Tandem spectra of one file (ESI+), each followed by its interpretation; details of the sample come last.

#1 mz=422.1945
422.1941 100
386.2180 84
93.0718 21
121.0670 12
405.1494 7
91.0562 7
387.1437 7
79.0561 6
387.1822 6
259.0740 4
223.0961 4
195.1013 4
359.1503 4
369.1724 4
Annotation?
No confident match or formula. Elutes at 5.8 min.

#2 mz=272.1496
195.1019 100 C11H15O3+
149.0964 47 C10H13O+
107.0857 18 C8H11+
177.0914 14 C11H13O2+
135.0806 14 C9H11O+
153.0913 8 C9H13O2+
121.1014 7 C9H13+
131.0857 6 C10H11+
237.1126 4
255.1229 3
93.0700 3
91.0544 3
105.0700 3
121.0648 2
Which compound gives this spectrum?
C13H22NO5+; most likely C13H18O5 as [M+NH4]+. No structure assigned. Elutes at 5.8 min.

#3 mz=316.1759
239.1282 100 C13H19O4+
221.1177 41 C13H17O3+
179.1070 39 C11H15O2+
137.0963 36 C9H13O+
197.1174 33 C11H17O3+
125.0963 31 C8H13O+
85.0287 27 C4H5O2+
95.0857 19 C7H11+
229.1831 19
97.0650 19 C6H9O+
203.1069 16 C13H15O2+
163.0757 16 C10H11O2+
161.0965 16 C11H13O+
281.1389 16 C15H21O5+
What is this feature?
C15H26NO6+; most likely C15H22O6 as [M+NH4]+. No structure assigned. Elutes at 5.9 min.

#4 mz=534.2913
267.1595 100 C15H23O4+
337.2014 65 C19H29O5+
319.1908 50
157.1014 38 C12H13+
175.1120 35 C12H15O+
227.1442 31 C16H19O+
91.0544 24 C7H7+
147.1170 21 C11H15+
133.1015 20 C10H13+
209.1329 19 C16H17+
119.0857 19 C9H11+
245.1543 18 C16H21O2+
131.0857 18 C10H11+
147.0808 16 C10H11O+
What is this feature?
C25H44NO11+; most likely C25H40O11 as [M+NH4]+. No structure assigned. Elutes at 6.1 min.

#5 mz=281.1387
203.1069 100 C13H15O2+
185.0964 87 C13H13O+
143.0858 53 C11H11+
157.1016 53 C12H13+
217.1228 47 C14H17O2+
263.1283 41 C15H19O4+
249.1125 38 C14H17O4+
231.1022 38 C14H15O3+
189.0911 34 C12H13O2+
281.1379 32 C15H21O5+ precursor
235.1330 31 C14H19O3+
187.1120 30 C13H15O+
245.1176 30 C15H17O3+
169.1012 27 C13H13+
What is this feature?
C15H21O5+; most likely C15H20O5 as [M+H]+. No structure assigned. Elutes at 6.2 min.

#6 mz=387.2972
387.2972 100 C19H39N4O4+ precursor
126.1279 38 C8H16N+
168.1502 29 C9H18N3+
210.1605 18 C11H20N3O+
227.1872 18 C11H23N4O+
151.1233 15 C9H15N2+
292.2386 12 C17H30N3O+
309.2655 9 C17H33N4O+
327.2760 9 C17H35N4O2+
352.2597 6 C19H34N3O3+
168.1380 6 C10H18NO+
109.1013 4 C8H13+
250.2165 4 C16H28NO+
142.1227 3 C8H16NO+
What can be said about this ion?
Formula C19H38N4O4 ([M+H]+), rings plus double bonds: 3. No structure assigned. Elutes at 6.4 min.

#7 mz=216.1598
184.1335 100 C10H18NO2+
121.1014 43 C9H13+
139.1120 36 C9H15O+
138.1279 13 C9H16N+
166.1229 12 C10H16NO+
149.0964 11 C10H13O+
81.0702 10 C6H9+
93.0701 9 C7H9+
156.1386 9 C9H18NO+
97.1014 8 C7H13+
107.0857 6 C8H11+
97.0650 5 C6H9O+
95.0857 5 C7H11+
111.1170 4 C8H15+
Identity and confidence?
C11H22NO3+; most likely C11H21NO3 as [M+H]+. No structure assigned. Class: Fatty Acyls. Elutes at 6.4 min.

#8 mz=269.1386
191.1069 100 C12H15O2+
177.0913 58 C11H13O2+
159.0807 40 C11H11O+
131.0857 36 C10H11+
237.1124 31 C13H17O4+
205.0863 30 C12H13O3+
117.0700 27 C9H9+
163.0756 16 C10H11O2+
161.0963 16 C11H13O+
219.1020 16 C13H15O3+
133.1014 13 C10H13+
119.0857 13 C9H11+
187.0756 9 C12H11O2+
209.1169 9 C12H17O3+
Identity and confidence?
C14H21O5+; most likely C14H20O5 as [M+H]+. No structure assigned. Elutes at 6.7 min.

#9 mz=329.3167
329.3167 100 C19H41N2O2+ precursor
142.1593 33 C9H20N+
170.1542 31 C10H20NO+
128.1435 11 C8H18N+
111.1168 2 C8H15+
188.1647 2 C10H22NO2+
113.0598 2 C6H9O2+
146.1542 2 C8H20NO+
311.3055 2 C19H39N2O+
159.0805 2
119.0857 1 C9H11+
143.0857 1
135.0802 1 C9H11O+
312.1513 1
What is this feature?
C19H41N2O2+; most likely C19H40N2O2 as [M+H]+. No structure assigned. Elutes at 6.7 min.

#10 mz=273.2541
212.2013 100 C13H26NO+
273.2547 11 C15H33N2O2+ precursor
177.0918 3
211.1483 3
235.1337 3
211.0525 3
111.0445 2
95.0856 2
215.0472 2
255.1390 2
145.1014 2
193.1228 2
81.0701 2
155.1434 2
Which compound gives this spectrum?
The ion is C15H33N2O2+. Elutes at 6.9 min.

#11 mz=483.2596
145.1013 100 C11H13+
131.0858 59 C10H11+
229.1594 57 C16H21O+
321.2070 50 C19H29O4+
211.1484 44 C16H19+
169.1015 33 C13H13+
91.0544 28 C7H7+
201.1638 27 C15H21+
105.0701 23 C8H9+
117.0702 23 C9H9+
143.0856 23 C11H11+
81.0702 22 C6H9+
183.1171 21 C14H15+
133.1018 21 C10H13+
Identity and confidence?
The ion is C25H39O9+. Elutes at 7.0 min.

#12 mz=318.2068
262.1807 100 C16H24NO2+
93.0701 66 C7H9+
244.1701 64 C16H22NO+
159.1171 58 C12H15+
300.1964 56 C19H26NO2+
121.0650 53 C8H9O+
136.1124 49 C9H14N+
137.0964 44 C9H13O+
161.0963 42 C11H13O+
86.0602 36 C4H8NO+
149.1328 34 C11H17+
124.1123 32 C8H14N+
107.0857 31 C8H11+
134.0966 27 C9H12N+
Best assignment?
The ion is C19H28NO3+. Elutes at 7.0 min.

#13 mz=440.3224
115.0755 100 C6H11O2+
117.0911 50 C6H13O2+
97.0648 24 C6H9O+
405.1933 24
175.1331 18 C9H19O3+
359.1859 13
423.2079 12
377.1964 11
387.1805 11
109.0651 9 C7H9O+
345.1710 9
145.1014 9 C11H13+
231.1584 8
373.1642 8
Annotation?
C21H46NO8+; most likely C21H42O8 as [M+NH4]+. No structure assigned. Class: Organooxygen compounds. Elutes at 7.2 min.

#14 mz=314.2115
258.1856 100 C17H24NO+
314.2118 96 C20H28NO2+ precursor
148.1122 61 C10H14N+
176.1436 15 C12H18N+
240.1750 13 C17H22N+
175.1120 12 C12H15O+
150.0916 11 C9H12NO+
95.0493 10 C6H7O+
216.1751 9 C15H22N+
145.1013 9 C11H13+
188.1436 8 C13H18N+
108.0809 8 C7H10N+
119.0857 7 C9H11+
134.0966 6 C9H12N+
Best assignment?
The ion is C20H28NO2+. Elutes at 7.2 min.

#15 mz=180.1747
180.1749 100 C12H22N+ precursor
81.0702 9 C6H9+
93.0700 9 C7H9+
95.0856 8 C7H11+
121.1011 7 C9H13+
107.0854 7 C8H11+
163.1482 6 C12H19+
96.0807 6 C6H10N+
134.1050 6
120.0806 6
112.0506 5
89.0599 5
153.0778 5
120.0889 4
Best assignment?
The ion is C12H22N+. Elutes at 7.2 min.

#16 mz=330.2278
267.1594 100 C15H23O4+
295.1538 50
249.1487 48 C15H21O3+
235.1326 46 C14H19O3+
281.1385 44
171.0805 38 C12H11O+
313.1688 37
107.0859 35 C8H11+
263.1282 33
226.1803 32 C13H24NO2+
217.1224 32 C14H17O2+
119.0856 32 C9H11+
191.1069 31
253.1437 30 C14H21O4+
What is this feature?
The ion is C17H32NO5+. Elutes at 7.3 min.

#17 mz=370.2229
335.1856 100 C19H27O5+
353.1593 54
335.1483 39
317.1751 31 C19H25O4+
307.1541 29 C17H23O5+
353.1971 26 C19H29O6+
289.1803 24 C18H25O3+
293.1388 23 C16H21O5+
149.0965 22 C10H13O+
119.0857 22 C9H11+
205.1224 20 C13H17O2+
133.1013 19 C10H13+
179.1070 19 C11H15O2+
321.1333 18
Annotation?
C19H32NO6+; most likely C19H28O6 as [M+NH4]+. No structure assigned. Elutes at 7.3 min.

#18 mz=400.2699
101.0599 100 C5H9O2+
129.0548 69 C6H9O3+
93.0700 53 C7H9+
81.0701 50 C6H9+
131.0855 50 C10H11+
149.0966 47 C10H13O+
365.1585 45
105.0701 44 C8H9+
119.0858 42 C9H11+
383.1680 42
91.0543 41 C7H7+
185.1330 41 C14H17+
95.0858 40 C7H11+
143.0859 39 C11H11+
What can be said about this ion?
C21H38NO6+; most likely C21H34O6 as [M+NH4]+. No structure assigned. Elutes at 7.4 min.

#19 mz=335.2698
335.2698 100 C20H35N2O2+ precursor
317.2592 60 C20H33N2O+
317.1750 10
289.2643 7 C19H33N2+
159.0810 6 C11H11O+
109.0650 6 C7H9O+
299.1646 6
171.1174 6 C13H15+
91.0543 5 C7H7+
105.0702 5 C8H9+
81.0704 5 C6H9+
131.0855 5 C10H11+
119.0859 5 C9H11+
93.0699 5 C7H9+
Which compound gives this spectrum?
The ion is C20H35N2O2+. Elutes at 7.4 min.

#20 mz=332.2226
314.2121 100 C20H28NO2+
258.1856 79 C17H24NO+
276.1963 50 C17H26NO2+
148.1123 49 C10H14N+
131.0858 29 C10H11+
159.1168 29 C12H15+
133.1013 28 C10H13+
86.0603 27 C4H8NO+
175.1119 24 C12H15O+
145.1013 24 C11H13+
294.2430 21
157.1012 20 C12H13+
81.0701 19 C6H9+
276.2321 18 C18H30NO+
Annotation?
The ion is C20H30NO3+. Elutes at 7.4 min.

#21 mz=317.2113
143.0858 100 C11H11+
162.0551 79
183.1172 77 C14H15+
131.0856 75 C10H11+
117.0703 68 C9H9+
299.1372 67
299.2013 67 C20H27O2+
105.0702 63 C8H9+
197.1329 62 C15H17+
145.1014 58 C11H13+
317.2133 58 C20H29O3+ precursor
93.0700 58 C7H9+
107.0858 55 C8H11+
129.0703 54 C10H9+
Identity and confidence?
The ion is C20H29O3+. Elutes at 7.5 min.

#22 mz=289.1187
289.1184 100 C15H17N2O4+ precursor
271.1083 30 C15H15N2O3+
243.1138 16 C14H15N2O2+
261.1240 6 C14H17N2O3+
151.0755 4 C9H11O2+
203.1193 4
271.1686 3
186.0555 3 C11H8NO2+
188.0945 3
175.1238 3 C11H15N2+
109.0649 3 C7H9O+
214.0732 3
229.1225 2
229.1589 2
What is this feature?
C15H17N2O4+; most likely C15H16N2O4 as [M+H]+. No structure assigned. Elutes at 7.5 min.

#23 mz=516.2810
319.1912 100 C19H27O4+
119.0341 37 C4H7O4+
91.0544 35 C7H7+
119.0857 33 C9H11+
159.1172 27 C12H15+
131.0857 25 C10H11+
79.0545 20 C6H7+
133.1013 19 C10H13+
107.0856 18 C8H11+
105.0700 17 C8H9+
93.0701 17 C7H9+
81.0702 17 C6H9+
184.0732 16 C9H12O4+•
121.1013 15 C9H13+
Identity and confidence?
C25H42NO10+; most likely C25H38O10 as [M+NH4]+. No structure assigned. Elutes at 7.5 min.

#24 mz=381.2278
151.0756 100 C9H11O2+
173.0963 59 C12H13O+
95.0493 50 C6H7O+
99.0442 46 C5H7O2+
189.1277 34 C13H17O+
207.1376 33 C13H19O2+
161.0966 33 C11H13O+
145.1014 29 C11H13+
133.1014 27 C10H13+
165.0913 25 C10H13O2+
147.0808 25 C10H11O+
119.0857 24 C9H11+
81.0702 23 C6H9+
123.0806 23 C8H11O+
Annotation?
The ion is best explained as C21H33O6+. Elutes at 7.6 min.

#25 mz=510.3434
492.3327 100 C28H46NO6+
510.3435 18 C28H48NO7+ precursor
236.1496 15 C10H22NO5+
100.1123 6 C6H14N+
184.0736 6
144.1021 5 C7H14NO2+
91.0544 3
422.2536 3
162.1131 3
290.1598 2
131.0857 2
95.0857 2
117.0701 2
81.0702 2
Identity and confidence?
C28H48NO7+; most likely C28H47NO7 as [M+H]+. No structure assigned. Elutes at 7.7 min.

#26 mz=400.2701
101.0599 100 C5H9O2+
105.0700 73 C8H9+
91.0544 65 C7H7+
185.1327 57 C14H17+
81.0702 56 C6H9+
129.0549 56 C6H9O3+
79.0545 55 C6H7+
151.0758 50 C9H11O2+
119.0856 49 C9H11+
93.0701 49 C7H9+
117.0700 48 C9H9+
133.1013 44 C10H13+
107.0857 44 C8H11+
143.0858 43 C11H11+
What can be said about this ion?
C21H38NO6+; most likely C21H34O6 as [M+NH4]+. No structure assigned. Elutes at 7.8 min.

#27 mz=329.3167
329.3167 100 C19H41N2O2+ precursor
172.1697 15 C10H22NO+
140.1436 11 C9H18N+
158.1542 10 C9H20NO+
213.1965 9 C12H25N2O+
311.3064 7 C19H39N2O+
311.1654 3
133.1012 2 C10H13+
93.0699 2 C7H9+
223.0604 2
81.0701 2 C6H9+
145.1012 2 C11H13+
105.0700 2 C8H9+
119.0855 2 C9H11+
Identity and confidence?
C19H41N2O2+; most likely C19H40N2O2 as [M+H]+. No structure assigned. Elutes at 7.9 min.

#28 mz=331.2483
295.2274 100 C18H31O3+
277.2163 60 C18H29O2+
123.0443 54 C7H7O2+
313.1805 43
95.0857 42 C7H11+
81.0701 42 C6H9+
185.1175 40 C10H17O3+
113.0962 39 C7H13O+
107.0857 36 C8H11+
85.1014 35 C6H13+
121.1015 33 C9H13+
93.0700 29 C7H9+
119.0858 28 C9H11+
105.0702 27 C8H9+
Annotation?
C18H35O5+; most likely C18H34O5 as [M+H]+. No structure assigned. Elutes at 8.1 min.

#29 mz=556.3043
184.0736 100 C5H15NO4P+
104.1071 27 C5H14NO+
86.0966 16 C5H12N+
125.0001 6 C2H6O4P+
556.3094 5 C28H47NO8P+ precursor
93.0699 2
95.0857 2
107.0858 2
99.0443 2
79.0545 1
538.2952 1
81.0701 1
131.0857 1
133.1014 1
Identity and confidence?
The ion is C28H47NO8P+. Class: Glycerophospholipids. Elutes at 8.4 min.

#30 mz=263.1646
263.1644 100 C16H23O3+ precursor
161.0963 15 C11H13O+
133.1013 13 C10H13+
147.0807 10 C10H11O+
119.0857 10 C9H11+
245.1539 9 C16H21O2+
207.1018 8 C12H15O3+
203.1434 8 C14H19O+
189.0912 8 C12H13O2+
159.1172 7 C12H15+
105.0700 5 C8H9+
185.1326 5 C14H17+
157.1013 5 C12H13+
135.0806 4 C9H11O+
Annotation?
Level 3: related to the [M+H-H2O]+ ion of artemisinin, CC1CCC2C(C)C(=O)OC3OC4(C)CCC1C32OO4, with +CH2 -O (-1.9793 Da). That gives C16H23O3+. Treat the relationship as a lead only. Elutes at 8.4 min.

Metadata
Source given for the study: Ocean Environmental Samples
Instrument: Q Exactive
Run details: method: Q Exactive
Project: 220420 EcoHABMBARI0421 EnvMetabOrbi
